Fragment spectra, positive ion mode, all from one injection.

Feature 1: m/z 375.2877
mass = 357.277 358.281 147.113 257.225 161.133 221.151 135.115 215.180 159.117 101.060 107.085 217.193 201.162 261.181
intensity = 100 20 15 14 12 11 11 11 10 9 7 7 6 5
assignment = [C24H37O2+] - - [C19H29+] [C12H17+] [C14H21O2+] [C10H15+] [C16H23+] [C12H15+] [C5H9O2+] [C8H11+] [C16H25+] [C15H21+] -
-> Composition C24H39O3+; not identified further. Likely class: Steroids and steroid derivatives. Retention 459 s.

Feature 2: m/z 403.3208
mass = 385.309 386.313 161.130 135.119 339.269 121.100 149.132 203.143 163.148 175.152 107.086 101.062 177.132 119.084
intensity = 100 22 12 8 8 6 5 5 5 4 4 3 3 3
assignment = [C26H41O2+] - - - [C24H35O+] [C9H13+] [C11H17+] [C14H19O+] [C12H19+] - - - - -
-> Composition C26H43O3+; not identified further. Retention 465 s.

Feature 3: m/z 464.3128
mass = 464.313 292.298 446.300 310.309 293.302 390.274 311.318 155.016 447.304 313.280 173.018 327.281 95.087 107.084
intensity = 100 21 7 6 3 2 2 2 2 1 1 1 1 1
assignment = [precursor] [C20H38N+] [C23H45NO5P+] [C20H40NO+] - [C20H41NO4P+] - - - - - - - [C8H11+]
-> Likely formula C23H46NO6P ([M+H]+, ion C23H47NO6P+). Likely class: Glycerophospholipids. Retention 484 s.
Candidates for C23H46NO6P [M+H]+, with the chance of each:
  CCCCCC=CCC=CCCCCCCCCNCCOP(=O)(O)OCC(O)CO (in silico): 0.14
  something else: 0.86

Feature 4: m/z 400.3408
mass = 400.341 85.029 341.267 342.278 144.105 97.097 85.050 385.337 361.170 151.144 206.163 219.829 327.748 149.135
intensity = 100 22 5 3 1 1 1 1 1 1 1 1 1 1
assignment = [precursor] [C4H5O2+] [C20H37O4+] - - - - - - - - - - -
-> Composition C23H46NO4+; not identified further. Likely class: Fatty Acyls. Retention 486 s.

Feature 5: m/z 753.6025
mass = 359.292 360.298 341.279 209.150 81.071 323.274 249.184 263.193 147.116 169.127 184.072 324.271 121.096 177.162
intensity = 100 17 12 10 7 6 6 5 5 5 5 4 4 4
assignment = [C24H39O2+] - - - [C6H9+] [C24H35+] [C16H25O2+] - [C11H15+] - - - - [C13H21+]
-> Composition C48H81O6+; not identified further. Retention 492 s.

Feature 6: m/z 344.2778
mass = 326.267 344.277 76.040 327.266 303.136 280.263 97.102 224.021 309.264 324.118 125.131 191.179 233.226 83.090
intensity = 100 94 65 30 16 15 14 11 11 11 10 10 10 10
assignment = [C19H36NO3+] [precursor] [C2H6NO2+] - - [C18H34NO+] [C7H13+] - - - [C9H17+] - [C17H29+] -
-> Composition C19H38NO4+; not identified further. Retention 501 s.

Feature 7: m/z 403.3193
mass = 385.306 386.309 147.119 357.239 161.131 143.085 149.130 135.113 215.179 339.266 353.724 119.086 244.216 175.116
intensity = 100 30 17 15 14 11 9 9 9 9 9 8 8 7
assignment = [C26H41O2+] - - - [C12H17+] [C11H11+] - - [C16H23+] [C24H35O+] - [C9H11+] - -
-> Composition C26H43O3+; not identified further. Likely class: Steroids and steroid derivatives. Retention 522 s.
Candidates, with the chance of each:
  CC(CCC(C)C1CCC2C3CC=C4CC(O)CCC4(C)C3CCC12C)C(=O)O as [M+H]+: 0.21
  CC(CC(C)C1CCC2C3C(O)C(C)C4CC(O)CCC4(C)C3CCC12C)C(=O)O as [M+H-H2O]+: 0.05
  something else: 0.74

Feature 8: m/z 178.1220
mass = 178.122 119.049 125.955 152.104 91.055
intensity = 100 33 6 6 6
assignment = [precursor] [C8H7O+] - - [C7H7+]
-> Composition C11H16NO+; not identified further. Retention 563 s.

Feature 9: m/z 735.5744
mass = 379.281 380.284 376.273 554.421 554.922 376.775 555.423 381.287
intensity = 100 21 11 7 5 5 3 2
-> Composition C42H80NaO8+; not identified further. Likely class: Glycerolipids. Retention 585 s.

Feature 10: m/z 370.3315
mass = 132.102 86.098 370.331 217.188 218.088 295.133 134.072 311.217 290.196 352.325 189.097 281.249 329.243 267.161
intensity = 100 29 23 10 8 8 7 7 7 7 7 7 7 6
assignment = [C6H14NO2+] [C5H12N+] [precursor] - - - - - - - - [C18H33O2+] - -
-> Composition C22H44NO3+; not identified further. Retention 620 s.

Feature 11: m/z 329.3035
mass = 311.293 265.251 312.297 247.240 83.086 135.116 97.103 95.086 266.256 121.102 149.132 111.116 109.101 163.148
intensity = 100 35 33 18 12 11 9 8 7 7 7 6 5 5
assignment = [C20H39O2+] [C18H33O+] - [C18H31+] [C6H11+] [C10H15+] [C7H13+] [C7H11+] - [C9H13+] [C11H17+] [C8H15+] [C8H13+] [C12H19+]
-> Likely formula C20H40O3 ([M+H]+, ion C20H41O3+). Retention 626 s.
Candidates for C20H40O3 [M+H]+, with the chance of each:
  ethyl 12-hydroxyoctadecanoate, CCCCCCC(O)CCCCCCCCCCC(=O)OCC: 0.09
  ethyl 10-hydroxyoctadecanoate, CCCCCCCCC(O)CCCCCCCCC(=O)OCC: 0.07
  ethyl 9-hydroxyoctadecanoate, CCCCCCCCCC(O)CCCCCCCC(=O)OCC: 0.06
  something else: 0.78

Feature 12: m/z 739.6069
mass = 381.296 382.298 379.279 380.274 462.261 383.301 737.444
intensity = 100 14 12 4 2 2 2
assignment = - - [C21H40NaO4+] - - - -
-> Composition C42H84NaO8+; not identified further. Likely class: Glycerolipids. Retention 634 s.

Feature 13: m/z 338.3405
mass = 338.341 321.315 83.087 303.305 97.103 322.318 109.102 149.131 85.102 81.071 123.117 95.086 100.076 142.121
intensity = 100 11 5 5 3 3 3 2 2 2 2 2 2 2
assignment = [precursor] [C22H41O+] [C6H11+] [C22H39+] - - [C8H13+] [C11H17+] [C6H13+] [C6H9+] [C9H15+] [C7H11+] [C5H10NO+] -
-> Likely formula C22H43NO ([M+H]+, ion C22H44NO+). Likely class: Fatty Acyls. Retention 695 s.

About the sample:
Species: Mus musculus
MS platform: maXis
This injection: method: reverse phase C18, ESI positive, maXis Impact HD; antibiotics: none; treatment: high-fat diet; strain: C57Bl/6; health: T1d, NASH driven HCC; extract: ethanol-water (9:1); time: 6 months; material: feces
Data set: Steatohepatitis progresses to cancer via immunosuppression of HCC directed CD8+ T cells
